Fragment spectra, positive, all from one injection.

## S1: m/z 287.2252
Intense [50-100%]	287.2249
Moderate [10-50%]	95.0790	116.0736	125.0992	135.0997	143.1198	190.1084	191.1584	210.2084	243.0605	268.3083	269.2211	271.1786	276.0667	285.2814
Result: No annotation. RT = 5.5 min

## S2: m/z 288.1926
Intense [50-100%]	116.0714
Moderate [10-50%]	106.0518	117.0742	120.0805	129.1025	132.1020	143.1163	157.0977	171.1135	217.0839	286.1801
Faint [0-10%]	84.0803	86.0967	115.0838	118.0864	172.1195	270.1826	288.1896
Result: C13H26N3O4+; most likely C13H25N3O4 as [M+H]+. No structure assigned. RT = 2.0 min.
Peaks: 84.0803 C5H10N+ | 86.0967 C5H12N+ | 116.0714 C5H10NO2+ | 118.0864 C5H12NO2+ | 120.0805 C8H10N+ | 129.1025 C6H13N2O+ | 132.1020 C6H14NO2+ | 143.1163 C7H15N2O+ | 157.0977 C7H13N2O2+ | 171.1135 C8H15N2O2+ | 270.1826 C13H24N3O3+ (loss of H2O) | 288.1896 precursor
Chance of each structure for C13H25N3O4 [M+H]+: Gly-Leu-Val, CC(C)CC(NC(=O)CN)C(=O)NC(C(=O)O)C(C)C 0.14 | Gly-Ile-Val, CCC(C)C(NC(=O)CN)C(=O)NC(C(=O)O)C(C)C 0.04 | other 0.82

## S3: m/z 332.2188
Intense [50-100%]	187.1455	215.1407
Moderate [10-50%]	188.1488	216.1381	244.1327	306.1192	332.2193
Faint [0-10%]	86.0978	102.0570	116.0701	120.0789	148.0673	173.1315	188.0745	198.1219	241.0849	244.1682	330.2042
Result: C15H30N3O5+; most likely C15H29N3O5 as [M+H]+. No structure assigned. RT = 2.0 min.
Peaks: 86.0978 C5H12N+ | 116.0701 C5H10NO2+ | 120.0789 C8H10N+ | 173.1315 C13H17+ | 187.1455 C9H19N2O2+ | 198.1219 C9H16N3O2+ | 215.1407 C10H19N2O3+ | 216.1381 C14H18NO+ | 332.2193 precursor
Chance of each structure for C15H29N3O5 [M+H]+: Thr-Ile-Val, CCC(C)C(NC(=O)C(N)C(C)O)C(=O)NC(C(=O)O)C(C)C 0.07 | Thr-Leu-Val, CC(C)CC(NC(=O)C(N)C(C)O)C(=O)NC(C(=O)O)C(C)C 0.05 | other 0.88

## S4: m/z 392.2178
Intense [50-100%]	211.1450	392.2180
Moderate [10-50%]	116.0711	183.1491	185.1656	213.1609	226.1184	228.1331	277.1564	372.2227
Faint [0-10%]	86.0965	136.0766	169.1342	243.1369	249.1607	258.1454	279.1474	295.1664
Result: C20H30N3O5+; most likely C20H29N3O5 as [M+H]+. No structure assigned. RT = 2.2 min.
Peaks: 86.0965 C5H12N+ | 116.0711 C5H10NO2+ | 136.0766 C8H10NO+ | 169.1342 C9H17N2O+ | 183.1491 C10H19N2O+ | 185.1656 C10H21N2O+ | 211.1450 C11H19N2O2+ | 226.1184 C10H16N3O3+ | 228.1331 C10H18N3O3+ | 243.1369 C16H19O2+ | 277.1564 C15H21N2O3+ | 279.1474 C18H19N2O+ | 295.1664 C15H23N2O4+ (loss of C5H7NO) | 392.2180 precursor

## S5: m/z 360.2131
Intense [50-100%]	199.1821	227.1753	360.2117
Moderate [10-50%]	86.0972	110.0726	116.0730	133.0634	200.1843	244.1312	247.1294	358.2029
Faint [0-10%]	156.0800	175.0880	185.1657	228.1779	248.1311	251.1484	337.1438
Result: C16H30N3O6+; most likely C16H29N3O6 as [M+H]+. No structure assigned. RT = 1.6 min.
Peaks: 86.0972 C5H12N+ | 156.0800 C11H10N+ | 175.0880 C10H11N2O+ | 185.1657 C10H21N2O+ | 199.1821 C11H23N2O+ | 227.1753 C12H23N2O2+ | 247.1294 C10H19N2O5+ | 251.1484 C11H23O6+ | 360.2117 precursor
Chance of each structure for C16H29N3O6 [M+H]+: Leu-Leu-Asp, CC(C)CC(N)C(=O)NC(CC(C)C)C(=O)NC(CC(=O)O)C(=O)O 0.11 | Ile-Ile-Asp, CCC(C)C(N)C(=O)NC(C(=O)NC(CC(=O)O)C(=O)O)C(C)CC 0.10 | Leu-Ile-Asp, CCC(C)C(NC(=O)C(N)CC(C)C)C(=O)NC(CC(=O)O)C(=O)O 0.10 | Ile-Leu-Asp, CCC(C)C(N)C(=O)NC(CC(C)C)C(=O)NC(CC(=O)O)C(=O)O 0.10 | other 0.59

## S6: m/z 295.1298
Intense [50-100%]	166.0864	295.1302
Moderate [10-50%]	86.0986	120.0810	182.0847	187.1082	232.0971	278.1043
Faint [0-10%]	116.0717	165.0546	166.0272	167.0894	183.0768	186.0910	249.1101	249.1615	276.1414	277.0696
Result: [M+H]+ of C14H18N2O5: Glutamylphenylalanine, NC(CCC(=O)NC(Cc1ccccc1)C(=O)O)C(=O)O. Likely class: Carboxylic acids and derivatives. RT = 1.6 min.
Peaks: 116.0717 C5H10NO2+ | 120.0810 C8H10N+ phenylalanine immonium | 165.0546 C9H9O3+ | 166.0864 C9H12NO2+ from *NC(Cc1ccccc1)C(=O)O | 183.0768 C8H11N2O3+ | 186.0910 C12H12NO+ | 187.1082 C8H15N2O3+ | 232.0971 C13H14NO3+ (loss of CH5NO2) | 278.1043 C14H16NO5+ (loss of NH3) | 295.1302 precursor
Chance of each structure for C14H18N2O5 [M+H]+: Glutamylphenylalanine, NC(CCC(=O)NC(Cc1ccccc1)C(=O)O)C(=O)O 1.00 | other 0.00

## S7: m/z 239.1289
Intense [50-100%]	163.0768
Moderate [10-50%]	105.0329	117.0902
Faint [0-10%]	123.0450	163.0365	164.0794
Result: C13H19O4+; most likely C13H18O4 as [M+H]+. No structure assigned. Likely class: Benzene and substituted derivatives. RT = 4.1 min.
Peaks: 105.0329 C7H5O+ | 117.0902 C6H13O2+ | 163.0768 C10H11O2+ (loss of C3H8O2)
Chance of each structure for C13H18O4 [M+H]+: 1-(2-hydroxypropoxy)propan-2-yl benzoate, CC(O)COCC(C)OC(=O)c1ccccc1 0.30 | 3-(3-hydroxypropoxy)propyl benzoate, O=C(OCCCOCCCO)c1ccccc1 0.12 | 2-(2-hydroxypropoxy)propyl benzoate, CC(O)COC(C)COC(=O)c1ccccc1 0.06 | 1-(1-hydroxypropan-2-yloxy)propan-2-yl benzoate, CC(CO)OCC(C)OC(=O)c1ccccc1 0.06 | 2-(1-hydroxypropan-2-yloxy)propyl benzoate, CC(CO)OC(C)COC(=O)c1ccccc1 0.03 | other 0.43

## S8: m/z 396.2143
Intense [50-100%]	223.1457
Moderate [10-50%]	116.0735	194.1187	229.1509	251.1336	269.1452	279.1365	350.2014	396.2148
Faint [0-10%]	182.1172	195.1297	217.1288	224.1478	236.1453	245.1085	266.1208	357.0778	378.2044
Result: Composition C19H30N3O6+; not identified further. RT = 3.8 min.
Peaks: 182.1172 C10H16NO2+ | 194.1187 C11H16NO2+ | 236.1453 C17H18N+ | 378.2044 C19H28N3O5+ (loss of H2O) | 396.2148 precursor

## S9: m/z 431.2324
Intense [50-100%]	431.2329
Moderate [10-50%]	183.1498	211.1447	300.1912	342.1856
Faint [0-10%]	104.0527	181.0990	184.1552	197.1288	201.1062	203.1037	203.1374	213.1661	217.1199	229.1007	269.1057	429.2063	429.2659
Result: C19H35N4O5S+; most likely C19H34N4O5S as [M+H]+. No structure assigned. Likely class: Polypeptides. RT = 2.3 min.
Peaks: 104.0527 C4H10NS+ | 183.1498 C10H19N2O+ | 197.1288 C10H17N2O2+ | 201.1062 C9H17N2OS+ | 203.1037 C8H15N2O4+ | 203.1374 C9H19N2O3+ | 211.1447 C11H19N2O2+ | 213.1661 C13H25S+ | 269.1057 C11H17N4O2S+ | 300.1912 C14H26N3O4+ | 342.1856 C16H28N3O3S+ (loss of C3H7NO2) | 431.2329 precursor
Chance of each structure for C19H34N4O5S [M+H]+: CSCCC(N)C(=O)N1CCCC1C(=O)NC(CC(C)C)C(=O)NC(C)C(=O)O (in silico) 0.07 | CCC(C)C(NC(=O)C1CCCN1C(=O)C(N)CCSC)C(=O)NC(C)C(=O)O (in silico) 0.03 | other 0.90

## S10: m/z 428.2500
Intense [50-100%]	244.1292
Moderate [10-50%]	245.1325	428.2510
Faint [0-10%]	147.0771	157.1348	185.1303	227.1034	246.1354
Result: C19H34N5O6+; most likely C19H33N5O6 as [M+H]+. No structure assigned. Likely class: Polypeptides. RT = 1.5 min.
Peaks: 147.0771 C5H11N2O3+ | 227.1034 C10H15N2O4+ | 244.1292 C10H18N3O4+ | 428.2510 precursor
Chance of each structure for C19H33N5O6 [M+H]+: CCC(C)C(NC(=O)C(C)N)C(=O)N1CCCC1C(=O)NC(CCC(N)=O)C(=O)O (in silico) 0.14 | CC(C)CC(NC(=O)C(C)N)C(=O)N1CCCC1C(=O)NC(CCC(N)=O)C(=O)O (in silico) 0.09 | other 0.77

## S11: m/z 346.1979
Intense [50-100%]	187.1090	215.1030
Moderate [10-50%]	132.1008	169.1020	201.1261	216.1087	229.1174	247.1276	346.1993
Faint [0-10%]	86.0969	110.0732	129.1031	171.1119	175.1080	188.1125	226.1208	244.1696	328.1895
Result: C15H28N3O6+; most likely C15H27N3O6 as [M+H]+. No structure assigned. Likely class: Polypeptides. RT = 2.2 min.
Peaks: 86.0969 C5H12N+ | 129.1031 C6H13N2O+ | 132.1008 C6H14NO2+ | 169.1020 C13H13+ | 171.1119 C8H15N2O2+ | 175.1080 C7H15N2O3+ | 187.1090 C8H15N2O3+ | 201.1261 C14H17O+ | 215.1030 C9H15N2O4+ | 226.1208 C10H16N3O3+ | 229.1174 C10H17N2O4+ | 247.1276 C10H19N2O5+ (loss of C5H9NO) | 328.1895 C15H26N3O5+ (loss of H2O) | 346.1993 precursor

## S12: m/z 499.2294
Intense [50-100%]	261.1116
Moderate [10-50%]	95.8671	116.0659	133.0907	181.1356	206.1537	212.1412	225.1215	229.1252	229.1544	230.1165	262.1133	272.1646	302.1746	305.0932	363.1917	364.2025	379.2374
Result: C26H36NaO8+; most likely C13H18O4 as [2M+Na]+. No structure assigned. Likely class: Benzene and substituted derivatives. This ion alone may not settle the call. RT = 4.1 min.
Peaks: 229.1544 C14H22NaO+

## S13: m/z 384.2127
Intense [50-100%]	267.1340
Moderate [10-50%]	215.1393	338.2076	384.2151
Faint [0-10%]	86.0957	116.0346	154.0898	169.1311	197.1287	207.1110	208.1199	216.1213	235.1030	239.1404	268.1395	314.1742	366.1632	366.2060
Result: C18H30N3O6+; most likely C18H29N3O6 as [M+H]+. No structure assigned. RT = 3.6 min.
Peaks: 215.1393 C10H19N2O3+ | 267.1340 C13H19N2O4+ | 338.2076 C17H28N3O4+ (loss of CH2O2) | 366.2060 C18H28N3O5+ (loss of H2O) | 384.2151 precursor

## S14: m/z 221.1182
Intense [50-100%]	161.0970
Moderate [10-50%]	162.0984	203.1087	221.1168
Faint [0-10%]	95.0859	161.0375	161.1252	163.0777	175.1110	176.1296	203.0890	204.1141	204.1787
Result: Composition C13H17O3+; not identified further. RT = 6.1 min.
Peaks: 161.0970 C11H13O+ (loss of C2H4O2) | 203.1087 C13H15O2+ (loss of H2O) | 221.1168 precursor

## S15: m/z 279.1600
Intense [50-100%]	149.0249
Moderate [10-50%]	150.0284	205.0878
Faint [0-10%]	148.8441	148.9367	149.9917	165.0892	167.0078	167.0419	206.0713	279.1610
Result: C16H23O4+; most likely C16H22O4 as [M+H]+. No structure assigned. Likely class: Benzene and substituted derivatives. RT = 6.3 min.
Peaks: 149.0249 C8H5O3+ | 205.0878 C12H13O3+ (loss of C4H10O) | 279.1610 precursor

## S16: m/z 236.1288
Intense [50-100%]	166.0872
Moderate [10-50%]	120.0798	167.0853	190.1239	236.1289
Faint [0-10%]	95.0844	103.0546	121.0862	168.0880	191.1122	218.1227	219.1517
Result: Tentative composition C13H18NO3+. Likely class: Carboxylic acids and derivatives. RT = 3.5 min.
Peaks: 95.0844 C7H11+ | 120.0798 C8H10N+ | 121.0862 C5H13O3+ | 166.0872 C9H12NO2+ (loss of C4H6O) | 190.1239 C12H16NO+ (loss of CH2O2) | 236.1289 precursor
Chance of each structure for C13H17NO3 [M+H]+: 2-(2-methylpropanoylamino)-3-phenylpropanoic acid, CC(C)C(=O)NC(Cc1ccccc1)C(=O)O 0.29 | Phe-C4:0, CCCC(=O)NC(Cc1ccccc1)C(=O)O 0.16 | other 0.55

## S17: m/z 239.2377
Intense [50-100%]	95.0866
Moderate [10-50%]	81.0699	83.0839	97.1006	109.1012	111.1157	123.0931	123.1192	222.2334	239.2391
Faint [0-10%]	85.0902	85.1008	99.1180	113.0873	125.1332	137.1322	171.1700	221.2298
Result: Composition C16H31O+; not identified further. Likely class: Fatty Acyls. RT = 7.6 min.
Peaks: 81.0699 C6H9+ | 83.0839 C6H11+ | 85.1008 C6H13+ | 95.0866 C7H11+ | 97.1006 C7H13+ | 99.1180 C7H15+ | 109.1012 C8H13+ | 111.1157 C8H15+ | 125.1332 C9H17+ | 137.1322 C10H17+ | 239.2391 precursor

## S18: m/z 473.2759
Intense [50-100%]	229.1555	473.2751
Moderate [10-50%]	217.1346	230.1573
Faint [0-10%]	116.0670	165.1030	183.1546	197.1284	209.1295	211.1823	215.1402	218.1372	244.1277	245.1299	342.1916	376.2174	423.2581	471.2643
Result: C25H37N4O5+; most likely C25H36N4O5 as [M+H]+. No structure assigned. Likely class: Polypeptides. RT = 3.2 min.
Peaks: 217.1346 C13H17N2O+ | 229.1555 C11H21N2O3+ | 423.2581 C21H35N4O5+ (loss of C4H2) | 473.2751 precursor
Chance of each structure for C25H36N4O5 [M+H]+: CCC(C)C(NC(=O)C1CCCN1C(=O)C(Cc1ccccc1)NC(=O)C1CCCN1)C(=O)O (in silico) 0.19 | CC(C)CC(NC(=O)C1CCCN1C(=O)C(Cc1ccccc1)NC(=O)C1CCCN1)C(=O)O (in silico) 0.03 | other 0.78

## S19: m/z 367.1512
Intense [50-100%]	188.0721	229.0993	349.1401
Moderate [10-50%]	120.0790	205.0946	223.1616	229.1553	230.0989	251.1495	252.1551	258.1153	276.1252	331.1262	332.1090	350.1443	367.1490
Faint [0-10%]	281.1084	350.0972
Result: C17H23N2O7+; most likely C17H22N2O7 as [M+H]+. No structure assigned. RT = 1.2 min.
Peaks: 120.0790 C8H10N+ | 188.0721 C11H10NO2+ | 229.0993 C13H13N2O2+ | 276.1252 C15H18NO4+ (loss of C2H5NO3) | 331.1262 C17H19N2O5+ (loss of 2 H2O) | 332.1090 C17H18NO6+ (loss of H2O + NH3) | 349.1401 C17H21N2O6+ (loss of H2O) | 367.1490 precursor

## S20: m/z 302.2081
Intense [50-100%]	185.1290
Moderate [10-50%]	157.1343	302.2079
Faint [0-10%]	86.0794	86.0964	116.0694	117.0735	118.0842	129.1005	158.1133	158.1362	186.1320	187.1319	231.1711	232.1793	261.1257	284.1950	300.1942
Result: C14H28N3O4+; most likely C14H27N3O4 as [M+H]+. No structure assigned. RT = 2.0 min.
Peaks: 86.0964 C5H12N+ | 116.0694 C5H10NO2+ | 118.0842 C5H12NO2+ | 157.1343 C8H17N2O+ | 185.1290 C9H17N2O2+ | 231.1711 C11H23N2O3+ (loss of C3H5NO) | 302.2079 precursor
Chance of each structure for C14H27N3O4 [M+H]+: Ala-Ile-Val, CCC(C)C(NC(=O)C(C)N)C(=O)NC(C(=O)O)C(C)C 0.07 | Ala-Leu-Val, CC(C)CC(NC(=O)C(C)N)C(=O)NC(C(=O)O)C(C)C 0.05 | other 0.88

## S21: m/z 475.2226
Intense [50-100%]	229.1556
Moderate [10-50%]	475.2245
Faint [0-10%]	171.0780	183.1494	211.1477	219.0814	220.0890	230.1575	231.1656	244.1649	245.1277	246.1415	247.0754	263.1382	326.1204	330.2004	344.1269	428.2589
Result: C20H35N4O7S+; most likely C20H34N4O7S as [M+H]+. No structure assigned. RT = 2.6 min.
Peaks: 171.0780 C7H11N2O3+ | 183.1494 C10H19N2O+ | 229.1556 C11H21N2O3+ | 263.1382 C14H19N2O3+ | 475.2245 precursor
Chance of each structure for C20H34N4O7S [M+H]+: CCC(C)C(NC(=O)C1CCCN1C(=O)C(CCSC)NC(=O)C(N)CC(=O)O)C(=O)O (in silico) 0.12 | CSCCC(NC(=O)C(N)CC(=O)O)C(=O)N1CCCC1C(=O)NC(CC(C)C)C(=O)O (in silico) 0.04 | other 0.84

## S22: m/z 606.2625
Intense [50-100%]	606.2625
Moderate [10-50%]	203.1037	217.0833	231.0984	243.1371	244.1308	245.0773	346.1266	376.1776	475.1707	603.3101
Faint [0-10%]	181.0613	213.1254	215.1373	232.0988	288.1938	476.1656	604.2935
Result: C24H40N5O13+; most likely C24H39N5O13 as [M+H]+. No structure assigned. RT = 2.0 min.
Peaks: 181.0613 C8H9N2O3+ | 203.1037 C8H15N2O4+ | 231.0984 C9H15N2O5+ | 243.1371 C16H19O2+ | 245.0773 C9H13N2O6+ | 346.1266 C13H20N3O8+ | 606.2625 precursor
Chance of each structure for C24H39N5O13 [M+H]+: CCC(C)C(NC(=O)C(CCC(=O)O)NC(=O)C(CC(=O)O)NC(=O)C(CCC(=O)O)NC(=O)C(N)C(C)O)C(=O)O (in silico) 0.06 | CC(C)CC(NC(=O)C(CCC(=O)O)NC(=O)C(CC(=O)O)NC(=O)C(CCC(=O)O)NC(=O)C(N)C(C)O)C(=O)O (in silico) 0.04 | other 0.90

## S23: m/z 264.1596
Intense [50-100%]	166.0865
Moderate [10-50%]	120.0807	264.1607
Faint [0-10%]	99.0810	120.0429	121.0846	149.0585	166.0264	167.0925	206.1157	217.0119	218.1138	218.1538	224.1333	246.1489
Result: C15H21NO3, [M+H]+: Phe-C6:0 or an isomer (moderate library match). CCCCCC(=O)NC(Cc1ccccc1)C(=O)O. RT = 4.3 min.
Peaks: 99.0810 C6H11O+ | 120.0807 C8H10N+ | 149.0585 C9H9O2+ | 166.0865 C9H12NO2+ (loss of C6H10O) | 218.1538 C14H20NO+ (loss of CH2O2) | 264.1607 precursor

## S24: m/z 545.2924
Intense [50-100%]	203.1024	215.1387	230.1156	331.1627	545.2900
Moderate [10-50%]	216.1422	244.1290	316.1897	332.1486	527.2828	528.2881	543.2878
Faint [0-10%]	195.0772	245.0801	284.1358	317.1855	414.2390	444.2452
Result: C23H41N6O9+; most likely C23H40N6O9 as [M+H]+. No structure assigned. RT = 1.4 min.
Peaks: 195.0772 C9H11N2O3+ | 215.1387 C10H19N2O3+ | 244.1290 C10H18N3O4+ | 317.1855 C18H25N2O3+ | 331.1627 C13H23N4O6+ | 332.1486 C13H22N3O7+ | 444.2452 C19H34N5O7+ | 527.2828 C23H39N6O8+ (loss of H2O)
Chance of each structure for C23H40N6O9 [M+H]+: CC(C)C(NC(=O)C1CCCN1C(=O)C(NC(=O)C(CCC(N)=O)NC(=O)C(N)C(C)O)C(C)O)C(=O)O (in silico) 0.11 | CCC(C)C(N)C(=O)NC(C(=O)NC(C(=O)NC(CC(N)=O)C(=O)N1CCCC1C(=O)O)C(C)O)C(C)O 0.09 | other 0.80

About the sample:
Source: Staphylococcus hominis
Acquired on: maXis
Sample: material: bacterial culture supernatant extract; extract: methanol; setting: healthy human skin isolate; medium: Tryptic Soy Broth
Dataset: Staphylococcus healthy skin isolates
Accession: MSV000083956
